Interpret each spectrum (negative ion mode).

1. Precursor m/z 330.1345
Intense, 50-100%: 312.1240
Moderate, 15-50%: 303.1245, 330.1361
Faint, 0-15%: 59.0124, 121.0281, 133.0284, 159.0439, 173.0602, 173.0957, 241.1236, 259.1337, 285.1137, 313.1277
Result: C18H20NO5-; most likely C18H21NO5 as [M-H]-. No structure assigned. Estimated probability 0.98. Energy setting: 27.5.
Possible structures for C18H21NO5 [M-H]- (probability): Protokylol, CC(Cc1ccc2c(c1)OCO2)NCC(O)c1ccc(O)c(O)c1: 0.07 | O=C1C2=CCC3C(=O)N(C4CCCCC4)C(=O)C3C2C(O)C2OC12: 0.05 | not listed: 0.88
Fragment ions: 173.0602: C11H9O2- | 241.1236: C16H17O2- (loss of C2H3NO3) | 259.1337: C16H19O3- (loss of C2HNO2) | 285.1137: C17H17O4- (loss of CH3NO) | 303.1245: C17H19O5- (loss of HCN) | 312.1240: C18H18NO4- (loss of H2O) | 330.1361: C18H20NO5- (precursor)

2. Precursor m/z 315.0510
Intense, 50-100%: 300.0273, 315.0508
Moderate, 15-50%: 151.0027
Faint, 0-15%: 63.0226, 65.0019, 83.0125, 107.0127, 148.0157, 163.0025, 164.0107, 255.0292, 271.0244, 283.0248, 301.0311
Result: Putatively Isorhamnetin (C16H12O7, [M-H]-): COc1cc(-c2oc3cc(O)cc(O)c3c(=O)c2O)ccc1O The spectrum does not separate it from Tamarixetin (COc1ccc(-c2oc3cc(O)cc(O)c3c(=O)c2O)cc1O). Energy setting: 27.5.
Fragment ions: 300.0273: C15H8O7-• | 315.0508: C16H11O7- (precursor)

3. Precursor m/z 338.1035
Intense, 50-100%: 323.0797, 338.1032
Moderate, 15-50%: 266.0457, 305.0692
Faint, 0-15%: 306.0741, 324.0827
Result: Best ion formula, uncertain: C19H16NO5-. Estimated probability 0.83. Energy setting: 27.5.
Fragment ions: 266.0457: C15H8NO4- (loss of C4H8O) | 305.0692: C18H11NO4-• | 323.0797: C18H13NO5-• | 338.1032: C19H16NO5- (precursor)

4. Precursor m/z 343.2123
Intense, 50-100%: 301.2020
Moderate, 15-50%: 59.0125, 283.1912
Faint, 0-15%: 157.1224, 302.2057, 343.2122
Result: Composition C18H31O6-; not identified further. Estimated probability 1.00. Energy setting: 27.5.
Fragment ions: 283.1912: C16H27O4- (loss of C2H4O2) | 301.2020: C16H29O5- (loss of C2H2O) | 343.2122: C18H31O6- (precursor)

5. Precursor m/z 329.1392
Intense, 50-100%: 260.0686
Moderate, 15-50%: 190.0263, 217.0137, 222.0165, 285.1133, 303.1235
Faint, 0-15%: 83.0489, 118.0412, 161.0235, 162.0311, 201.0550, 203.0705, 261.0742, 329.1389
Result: C19H21O5-; most likely C19H22O5 as [M-H]-. No structure assigned. Estimated probability 0.93. Energy setting: 27.5.
Fragment ions: 260.0686: C14H12O5-• | 285.1133: C17H17O4- (loss of C2H4O) | 303.1235: C17H19O5- (loss of C2H2) | 329.1389: C19H21O5- (precursor)

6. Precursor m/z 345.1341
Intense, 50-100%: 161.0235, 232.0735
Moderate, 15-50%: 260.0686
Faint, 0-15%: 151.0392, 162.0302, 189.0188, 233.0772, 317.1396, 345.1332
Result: C19H21O6-; most likely C19H22O6 as [M-H]-. No structure assigned. Estimated probability 0.99. Energy setting: 27.5.
Fragment ions: 232.0735: C13H12O4-• | 260.0686: C14H12O5-• | 317.1396: C18H21O5- (loss of CO) | 345.1332: C19H21O6- (precursor)

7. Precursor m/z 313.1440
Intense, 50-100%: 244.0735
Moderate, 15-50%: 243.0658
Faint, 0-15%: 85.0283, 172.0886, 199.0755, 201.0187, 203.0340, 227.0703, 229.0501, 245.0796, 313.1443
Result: Composition C19H21O4-; not identified further. Estimated probability 0.98. Energy setting: 27.5.
Fragment ions: 229.0501: C13H9O4- (loss of C6H12) | 243.0658: C14H11O4- (loss of C5H10) | 244.0735: C14H12O4-• | 313.1443: C19H21O4- (precursor)

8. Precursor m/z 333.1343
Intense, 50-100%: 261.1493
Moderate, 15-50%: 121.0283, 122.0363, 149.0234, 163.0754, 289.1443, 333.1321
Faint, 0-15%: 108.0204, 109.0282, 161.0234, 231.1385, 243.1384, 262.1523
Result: C18H21O6-; most likely C18H22O6 as [M-H]-. No structure assigned. Estimated probability 0.97. Energy setting: 27.5.
Fragment ions: 231.1385: C15H19O2- | 243.1384: C16H19O2- (loss of C2H2O4) | 261.1493: C16H21O3- (loss of C2O3) | 289.1443: C17H21O4- (loss of CO2) | 333.1321: C18H21O6- (precursor)

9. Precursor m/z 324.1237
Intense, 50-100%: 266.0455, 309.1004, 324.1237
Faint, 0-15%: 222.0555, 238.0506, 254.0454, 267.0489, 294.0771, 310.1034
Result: Composition C19H18NO4-; not identified further. Estimated probability 1.00. Energy setting: 27.5.
Fragment ions: 222.0555: C14H8NO2- | 238.0506: C14H8NO3- (loss of C5H10O) | 254.0454: C14H8NO4- (loss of C5H10) | 266.0455: C15H8NO4- (loss of C4H10) | 294.0771: C17H12NO4- (loss of C2H6) | 309.1004: C18H15NO4-• | 324.1237: C19H18NO4- (precursor)

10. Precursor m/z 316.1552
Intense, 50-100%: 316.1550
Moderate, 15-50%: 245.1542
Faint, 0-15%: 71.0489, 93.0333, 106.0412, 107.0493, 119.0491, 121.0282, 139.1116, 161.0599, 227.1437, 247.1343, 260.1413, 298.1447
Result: C18H22NO4-; most likely C18H23NO4 as [M-H]-. No structure assigned. Estimated probability 0.92. Energy setting: 27.5.
Fragment ions: 227.1437: C16H19O- (loss of C2H3NO3) | 245.1542: C16H21O2- (loss of C2HNO2) | 247.1343: C15H19O3- (loss of C3H3NO) | 260.1413: C16H20O3-• | 298.1447: C18H20NO3- (loss of H2O) | 316.1550: C18H22NO4- (precursor)

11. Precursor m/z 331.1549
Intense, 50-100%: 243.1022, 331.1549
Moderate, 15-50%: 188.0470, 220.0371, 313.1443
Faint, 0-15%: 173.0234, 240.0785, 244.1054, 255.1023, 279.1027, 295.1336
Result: C19H23O5-; most likely C19H24O5 as [M-H]-. No structure assigned. Estimated probability 0.99. Energy setting: 27.5.
Fragment ions: 220.0371: C11H8O5-• | 243.1022: C15H15O3- (loss of C4H8O2) | 255.1023: C16H15O3- (loss of C3H8O2) | 279.1027: C18H15O3- (loss of CH8O2) | 295.1336: C19H19O3- (loss of 2 H2O) | 313.1443: C19H21O4- (loss of H2O) | 331.1549: C19H23O5- (precursor)

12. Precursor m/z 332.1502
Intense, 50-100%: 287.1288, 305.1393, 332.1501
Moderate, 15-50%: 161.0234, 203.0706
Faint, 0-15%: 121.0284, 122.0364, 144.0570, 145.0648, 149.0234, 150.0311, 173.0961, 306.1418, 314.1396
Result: C18H22NO5-; most likely C18H23NO5 as [M-H]-. No structure assigned. Estimated probability 0.98. Energy setting: 27.5.
Fragment ions: 287.1288: C17H19O4- (loss of CH3NO) | 305.1393: C17H21O5- (loss of HCN) | 314.1396: C18H20NO4- (loss of H2O) | 332.1501: C18H22NO5- (precursor)

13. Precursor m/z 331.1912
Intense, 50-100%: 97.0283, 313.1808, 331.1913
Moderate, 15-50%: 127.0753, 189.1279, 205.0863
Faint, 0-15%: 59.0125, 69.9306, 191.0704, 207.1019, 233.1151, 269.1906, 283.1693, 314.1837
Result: C20H27O4-; most likely C20H28O4 as [M-H]-. No structure assigned. Estimated probability 0.98. Energy setting: 27.5.
Fragment ions: 189.1279: C13H17O- | 205.0863: C12H13O3- | 269.1906: C19H25O- (loss of CH2O3) | 313.1808: C20H25O3- (loss of H2O) | 331.1913: C20H27O4- (precursor)

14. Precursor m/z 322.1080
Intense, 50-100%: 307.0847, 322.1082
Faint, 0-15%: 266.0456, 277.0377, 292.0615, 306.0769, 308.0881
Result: C19H16NO4-; most likely C19H17NO4 as [M-H]-. No structure assigned. Likely class: Quinolines and derivatives. Estimated probability 0.98. Energy setting: 27.5.
Possible structures for C19H17NO4 [M-H]- (probability): 11-Hydroxynoracronycine, Cn1c2c(O)cccc2c(=O)c2c(O)cc3c(c21)C=CC(C)(C)O3: 0.36 | 5,6-dihydroxy-3,3,12-trimethylpyrano[2,3-c]acridin-7-one, Cn1c2ccccc2c(=O)c2c(O)c(O)c3c(c21)C=CC(C)(C)O3: 0.03 | not listed: 0.61
Fragment ions: 266.0456: C15H8NO4- (loss of C4H8) | 292.0615: C17H10NO4- (loss of C2H6) | 306.0769: C18H12NO4- (loss of CH4) | 307.0847: C18H13NO4-• | 322.1082: C19H16NO4- (precursor)

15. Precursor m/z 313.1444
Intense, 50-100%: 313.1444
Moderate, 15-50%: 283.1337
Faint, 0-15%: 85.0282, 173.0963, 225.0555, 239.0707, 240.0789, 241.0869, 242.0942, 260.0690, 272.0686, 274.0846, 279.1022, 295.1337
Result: Composition C19H21O4-; not identified further. Estimated probability 1.00. Energy setting: 27.5.
Fragment ions: 225.0555: C14H9O3- (loss of C5H12O) | 239.0707: C15H11O3- (loss of C4H10O) | 240.0789: C15H12O3-• | 241.0869: C15H13O3- (loss of C4H8O) | 242.0942: C15H14O3-• | 279.1022: C18H15O3- (loss of CH6O) | 283.1337: C18H19O3- (loss of CH2O) | 295.1337: C19H19O3- (loss of H2O) | 313.1444: C19H21O4- (precursor)

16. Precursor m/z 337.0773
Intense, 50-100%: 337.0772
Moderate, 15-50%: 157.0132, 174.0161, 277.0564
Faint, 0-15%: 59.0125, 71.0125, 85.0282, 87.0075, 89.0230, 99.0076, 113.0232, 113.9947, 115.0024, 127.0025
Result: Level 2: ascorbyl glucoside | C12H18O11 | [M-H]- | O=C1OC(C(O)CO)C(O)=C1OC1OC(CO)C(O)C(O)C1O A positional isomer or stereoisomer could give the same spectrum. Energy setting: 27.5.
Fragment ions: 277.0564: C10H13O9- (loss of C2H4O2) | 337.0772: C12H17O11- (precursor)

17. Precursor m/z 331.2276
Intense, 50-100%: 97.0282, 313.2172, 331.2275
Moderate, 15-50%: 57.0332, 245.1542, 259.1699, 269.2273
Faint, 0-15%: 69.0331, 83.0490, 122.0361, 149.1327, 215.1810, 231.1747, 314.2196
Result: C21H31O3-; most likely C21H32O3 as [M-H]-. No structure assigned. Estimated probability 0.90. Energy setting: 27.5.
Possible structures for C21H32O3 [M-H]- (probability): oxymetholone, CC12CC(=CO)C(=O)CC1CCC1C2CCC2(C)C1CCC2(C)O: 0.10 | not listed: 0.90
Fragment ions: 215.1810: C16H23- | 245.1542: C16H21O2- (loss of C5H10O) | 259.1699: C17H23O2- (loss of C4H8O) | 269.2273: C20H29- (loss of CH2O3) | 313.2172: C21H29O2- (loss of H2O) | 331.2275: C21H31O3- (precursor)

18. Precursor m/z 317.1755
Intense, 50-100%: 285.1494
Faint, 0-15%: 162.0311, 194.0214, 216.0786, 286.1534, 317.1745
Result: C19H25O4-; most likely C19H26O4 as [M-H]-. No structure assigned. Estimated probability 1.00. Energy setting: 27.5.
Possible structures for C19H26O4 [M-H]- (probability): COC(=O)c1c(C)cc(O)c(CC=C(C)CCC=C(C)C)c1O: 0.39 | COC(=O)Cc1cc(O)cc(CC=C(C)CCC=C(C)C)c1O: 0.11 | not listed: 0.50
Fragment ions: 285.1494: C18H21O3- (loss of CH4O) | 317.1745: C19H25O4- (precursor)

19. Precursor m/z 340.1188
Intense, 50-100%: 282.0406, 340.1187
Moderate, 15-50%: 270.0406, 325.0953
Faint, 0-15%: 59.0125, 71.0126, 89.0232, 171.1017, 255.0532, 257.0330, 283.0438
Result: Composition C19H18NO5-; not identified further. Estimated probability 0.98. Energy setting: 27.5.
Fragment ions: 270.0406: C14H8NO5- (loss of C5H10) | 282.0406: C15H8NO5- (loss of C4H10) | 325.0953: C18H15NO5-• | 340.1187: C19H18NO5- (precursor)

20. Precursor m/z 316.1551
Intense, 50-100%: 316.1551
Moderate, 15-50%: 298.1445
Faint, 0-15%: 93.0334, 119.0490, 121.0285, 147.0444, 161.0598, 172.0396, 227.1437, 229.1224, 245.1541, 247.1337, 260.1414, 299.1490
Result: C18H22NO4-; most likely C18H23NO4 as [M-H]-. No structure assigned. Estimated probability 0.92. Energy setting: 27.5.
Fragment ions: 227.1437: C16H19O- (loss of C2H3NO3) | 245.1541: C16H21O2- (loss of C2HNO2) | 247.1337: C15H19O3- (loss of C3H3NO) | 260.1414: C16H20O3-• | 298.1445: C18H20NO3- (loss of H2O) | 316.1551: C18H22NO4- (precursor)

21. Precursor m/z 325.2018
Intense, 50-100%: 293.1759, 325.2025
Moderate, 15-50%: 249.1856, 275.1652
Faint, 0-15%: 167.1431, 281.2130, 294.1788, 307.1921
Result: C18H29O5-; most likely C18H30O5 as [M-H]-. No structure assigned. Estimated probability 0.99. Energy setting: 27.5.
Possible structures for C18H30O5 [M-H]- (probability): 11-(2-methoxy-3,4-dimethyl-5-oxofuran-2-yl)undecanoic acid, COC1(CCCCCCCCCCC(=O)O)OC(=O)C(C)=C1C: 0.19 | COC(=O)CCCCCCCCCCC1(O)OC(=O)C(C)=C1C: 0.05 | CCC=C(C)C=CCCCC1(OC)CC(C)C(CC(=O)O)OO1: 0.03 | not listed: 0.73
Fragment ions: 249.1856: C16H25O2- (loss of C2H4O3) | 275.1652: C17H23O3- (loss of CH6O2) | 281.2130: C17H29O3- (loss of CO2) | 293.1759: C17H25O4- (loss of CH4O) | 307.1921: C18H27O4- (loss of H2O) | 325.2025: C18H29O5- (precursor)

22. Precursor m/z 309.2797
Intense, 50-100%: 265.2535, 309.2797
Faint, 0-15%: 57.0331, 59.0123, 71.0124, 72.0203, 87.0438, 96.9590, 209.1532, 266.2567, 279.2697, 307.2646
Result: Composition C20H37O2-; not identified further. Estimated probability 0.99. Energy setting: 27.5.
Fragment ions: 265.2535: C18H33O- (loss of C2H4O) | 279.2697: C19H35O- (loss of CH2O) | 309.2797: C20H37O2- (precursor)

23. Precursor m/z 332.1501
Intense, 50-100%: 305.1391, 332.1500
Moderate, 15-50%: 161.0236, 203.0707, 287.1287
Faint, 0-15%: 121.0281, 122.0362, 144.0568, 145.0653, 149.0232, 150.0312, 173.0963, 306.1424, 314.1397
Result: C18H22NO5-; most likely C18H23NO5 as [M-H]-. No structure assigned. Estimated probability 0.98. Energy setting: 27.5.
Fragment ions: 145.0653: C10H9O- | 203.0707: C12H11O3- | 287.1287: C17H19O4- (loss of CH3NO) | 305.1391: C17H21O5- (loss of HCN) | 314.1397: C18H20NO4- (loss of H2O) | 332.1500: C18H22NO5- (precursor)

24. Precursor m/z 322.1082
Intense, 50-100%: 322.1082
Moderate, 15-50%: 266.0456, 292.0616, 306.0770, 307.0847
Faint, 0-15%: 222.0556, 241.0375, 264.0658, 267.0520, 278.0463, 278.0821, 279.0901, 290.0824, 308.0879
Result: C19H16NO4-; most likely C19H17NO4 as [M-H]-. No structure assigned. Estimated probability 0.99. Energy setting: 27.5.
Possible structures for C19H17NO4 [M-H]- (probability): 11-Hydroxynoracronycine, Cn1c2c(O)cccc2c(=O)c2c(O)cc3c(c21)C=CC(C)(C)O3: 0.36 | 5,6-dihydroxy-3,3,12-trimethylpyrano[2,3-c]acridin-7-one, Cn1c2ccccc2c(=O)c2c(O)c(O)c3c(c21)C=CC(C)(C)O3: 0.03 | not listed: 0.61
Fragment ions: 222.0556: C14H8NO2- | 266.0456: C15H8NO4- (loss of C4H8) | 278.0821: C17H12NO3- (loss of C2H4O) | 290.0824: C18H12NO3- (loss of CH4O) | 292.0616: C17H10NO4- (loss of C2H6) | 306.0770: C18H12NO4- (loss of CH4) | 307.0847: C18H13NO4-• | 322.1082: C19H16NO4- (precursor)

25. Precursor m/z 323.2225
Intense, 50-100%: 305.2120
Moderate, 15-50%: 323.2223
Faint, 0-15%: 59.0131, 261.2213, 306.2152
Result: C19H31O4-; most likely C19H32O4 as [M-H]-. No structure assigned. Estimated probability 0.97. Energy setting: 27.5.
Fragment ions: 59.0131: C2H3O2- | 305.2120: C19H29O3- (loss of H2O) | 323.2223: C19H31O4- (precursor)

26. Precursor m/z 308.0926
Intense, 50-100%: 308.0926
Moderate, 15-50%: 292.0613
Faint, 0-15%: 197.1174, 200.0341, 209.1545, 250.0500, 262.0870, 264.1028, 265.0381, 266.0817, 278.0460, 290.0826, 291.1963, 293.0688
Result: Composition C18H14NO4-; not identified further. Estimated probability 0.96. Energy setting: 27.5.
Fragment ions: 262.0870: C17H12NO2- (loss of CH2O2) | 264.1028: C17H14NO2- (loss of CO2) | 266.0817: C16H12NO3- (loss of C2H2O) | 290.0826: C18H12NO3- (loss of H2O) | 292.0613: C17H10NO4- (loss of CH4) | 293.0688: C17H11NO4-• | 308.0926: C18H14NO4- (precursor)

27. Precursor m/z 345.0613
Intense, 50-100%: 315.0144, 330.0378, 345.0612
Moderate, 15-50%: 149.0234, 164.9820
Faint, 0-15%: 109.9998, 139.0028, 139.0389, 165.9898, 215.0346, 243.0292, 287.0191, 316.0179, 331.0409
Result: Putatively Axillarin (C17H14O8, [M-H]-): COc1c(O)cc2oc(-c3ccc(O)c(O)c3)c(OC)c(=O)c2c1O Alternative with the same formula: Limocitrin (COc1cc(-c2oc3c(OC)c(O)cc(O)c3c(=O)c2O)ccc1O). Energy setting: 27.5.
Fragment ions: 215.0346: C12H7O4- | 330.0378: C16H10O8-• | 345.0612: C17H13O8- (precursor)

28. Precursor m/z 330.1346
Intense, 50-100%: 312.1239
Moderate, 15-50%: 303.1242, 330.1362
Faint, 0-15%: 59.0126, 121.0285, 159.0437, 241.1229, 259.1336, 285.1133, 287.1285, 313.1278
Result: C18H20NO5-; most likely C18H21NO5 as [M-H]-. No structure assigned. Estimated probability 0.99. Energy setting: 27.5.
Possible structures for C18H21NO5 [M-H]- (probability): Protokylol, CC(Cc1ccc2c(c1)OCO2)NCC(O)c1ccc(O)c(O)c1: 0.07 | O=C1C2=CCC3C(=O)N(C4CCCCC4)C(=O)C3C2C(O)C2OC12: 0.05 | not listed: 0.88
Fragment ions: 241.1229: C16H17O2- (loss of C2H3NO3) | 259.1336: C16H19O3- (loss of C2HNO2) | 285.1133: C17H17O4- (loss of CH3NO) | 287.1285: C17H19O4- (loss of HNCO) | 303.1242: C17H19O5- (loss of HCN) | 312.1239: C18H18NO4- (loss of H2O) | 330.1362: C18H20NO5- (precursor)

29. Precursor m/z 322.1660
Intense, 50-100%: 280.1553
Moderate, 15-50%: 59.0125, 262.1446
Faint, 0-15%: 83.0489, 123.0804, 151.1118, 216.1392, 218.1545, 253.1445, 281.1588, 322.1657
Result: Composition C17H24NO5-; not identified further. Estimated probability 0.99. Energy setting: 27.5.
Fragment ions: 216.1392: C14H18NO- | 218.1545: C14H20NO- | 253.1445: C14H21O4- (loss of C3H3NO) | 262.1446: C15H20NO3- (loss of C2H4O2) | 280.1553: C15H22NO4- (loss of C2H2O) | 322.1657: C17H24NO5- (precursor)

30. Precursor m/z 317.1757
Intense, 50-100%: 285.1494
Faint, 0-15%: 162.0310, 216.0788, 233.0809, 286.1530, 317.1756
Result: C19H25O4-; most likely C19H26O4 as [M-H]-. No structure assigned. Estimated probability 1.00. Energy setting: 27.5.
Possible structures for C19H26O4 [M-H]- (probability): COC(=O)c1c(C)cc(O)c(CC=C(C)CCC=C(C)C)c1O: 0.39 | COC(=O)Cc1cc(O)cc(CC=C(C)CCC=C(C)C)c1O: 0.11 | not listed: 0.50
Fragment ions: 285.1494: C18H21O3- (loss of CH4O) | 317.1756: C19H25O4- (precursor)

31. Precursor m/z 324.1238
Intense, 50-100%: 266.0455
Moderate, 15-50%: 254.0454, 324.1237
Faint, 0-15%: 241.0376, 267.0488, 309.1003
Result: Composition C19H18NO4-; not identified further. Estimated probability 1.00. Energy setting: 27.5.
Fragment ions: 254.0454: C14H8NO4- (loss of C5H10) | 266.0455: C15H8NO4- (loss of C4H10) | 309.1003: C18H15NO4-• | 324.1237: C19H18NO4- (precursor)

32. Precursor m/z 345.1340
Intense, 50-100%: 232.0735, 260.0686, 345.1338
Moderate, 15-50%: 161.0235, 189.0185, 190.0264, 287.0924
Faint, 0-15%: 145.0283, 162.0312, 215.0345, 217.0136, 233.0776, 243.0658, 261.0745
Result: C19H21O6-; most likely C19H22O6 as [M-H]-. No structure assigned. Estimated probability 0.96. Energy setting: 27.5.
Fragment ions: 215.0345: C12H7O4- | 232.0735: C13H12O4-• | 243.0658: C14H11O4- | 260.0686: C14H12O5-• | 287.0924: C16H15O5- (loss of C3H6O) | 345.1338: C19H21O6- (precursor)

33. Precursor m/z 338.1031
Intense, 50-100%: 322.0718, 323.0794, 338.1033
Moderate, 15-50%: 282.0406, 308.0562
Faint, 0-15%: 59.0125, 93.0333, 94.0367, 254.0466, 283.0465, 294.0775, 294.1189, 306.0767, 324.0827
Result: Composition C19H16NO5-; not identified further. Estimated probability 1.00. Energy setting: 27.5.
Fragment ions: 254.0466: C14H8NO4- (loss of C5H8O) | 282.0406: C15H8NO5- (loss of C4H8) | 294.0775: C17H12NO4- (loss of C2H4O) | 306.0767: C18H12NO4- (loss of CH4O) | 308.0562: C17H10NO5- (loss of C2H6) | 322.0718: C18H12NO5- (loss of CH4) | 323.0794: C18H13NO5-• | 338.1033: C19H16NO5- (precursor)

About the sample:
Source given for the study: Citrus trifoliata
Instrument: Q Exactive
Dataset: Reference metabolome of Citrus trifoliata, several tissues, redundant spectra removed
